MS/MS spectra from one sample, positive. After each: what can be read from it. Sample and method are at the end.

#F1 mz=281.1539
{"peaks": {"281.1539": [81, "precursor"],"263.1430": [6, "C19H19O+"],"239.1068": [13, "C16H15O2+"],"225.0912": [25, "C15H13O2+"],"213.0911": [17, "C14H13O2+"],"211.0755": [100, "C14H11O2+"],"199.0754": [15, "C13H11O2+"],"197.0597": [17, "C13H9O2+"],"187.1118": [16, "C13H15O+"],"171.1168": [6, "C13H15+"],"163.0754": [5, "C10H11O2+"],"147.0805": [20, "C10H11O+"],"145.0648": [6, "C10H9O+"],"133.0648": [54, "C9H9O+"],"131.0856": [5, "C10H11+"],"123.0441": [17, "C7H7O2+"],"117.0699": [21, "C9H9+"],"107.0492": [49, "C7H7O+"]}}
Interpretation: Ion formula probably C19H21O2+. RT 250 s.

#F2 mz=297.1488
{"peaks": {"297.1486": [71, "precursor"],"279.1382": [50, "C19H19O2+"],"253.1226": [14, "C17H17O2+"],"251.1070": [7, "C17H15O2+"],"227.1070": [16, "C15H15O2+"],"225.0913": [79, "C15H13O2+"],"159.0808": [12, "C11H11O+"],"147.0806": [12, "C10H11O+"],"145.1015": [7, "C11H13+"],"144.0935": [24, "C11H12+•"],"137.0598": [100, "C8H9O2+"],"135.0442": [72, "C8H7O2+"],"133.0649": [52, "C9H9O+"],"131.0856": [9, "C10H11+"],"131.0494": [11, "C9H7O+"],"129.0700": [16, "C10H9+"],"121.0650": [15, "C8H9O+"],"120.0571": [17, "C8H8O+•"],"119.0493": [22, "C8H7O+"],"117.0700": [16, "C9H9+"],"109.0649": [14, "C7H9O+"],"107.0493": [45, "C7H7O+"],"105.0700": [6, "C8H9+"],"95.0856": [6, "C7H11+"],"91.0543": [15, "C7H7+"],"85.0650": [9, "C5H9O+"],"81.0702": [6, "C6H9+"],"67.0547": [10, "C5H7+"]}}
Interpretation: Ion formula probably C19H21O3+. Another ion of the same compound would help confirm this. RT 251 s.

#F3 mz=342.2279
{"peaks": {"342.2279": [100, "precursor"],"324.2172": [13, "C18H30NO4+"],"306.2063": [19, "C18H28NO3+"],"298.2379": [47, "C17H32NO3+"],"288.1949": 5,"282.2061": [8, "C16H28NO3+"],"280.2277": [17, "C17H30NO2+"],"278.2120": [3, "C17H28NO2+"],"254.2129": 3,"172.1332": [27, "C9H18NO2+"],"170.1177": [59, "C9H16NO2+"],"154.1228": [21, "C9H16NO+"],"152.1071": [20, "C9H14NO+"],"137.0963": [22, "C9H13O+"],"128.0708": [5, "C6H10NO2+"],"126.1278": [4, "C8H16N+"],"124.1121": [3, "C8H14N+"],"119.0857": [8, "C9H11+"],"110.0602": [9, "C6H8NO+"],"109.1013": [12, "C8H13+"],"100.1118": [4, "C6H14N+"],"95.0857": [4, "C7H11+"],"93.0698": [3, "C7H9+"],"81.0701": [4, "C6H9+"],"69.0704": [4, "C5H9+"],"67.0546": [6, "C5H7+"],"56.0500": [3, "C3H6N+"],"55.0548": [3, "C4H7+"]}}
Interpretation: Composition C18H32NO5+; not identified further. RT 249 s.

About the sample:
Source: Homo sapiens
Instrument: Q Exactive
Sample metadata: method: C18 reverse phase, positive ESI, Q Exactive; material: feces swab; treatment: bacteriophage therapy with antibiotics; extract: ethanol-water (9:1); time: day 33; clinical group: Staphylococcus aureus device infection
Project: Bacteriophage
MassIVE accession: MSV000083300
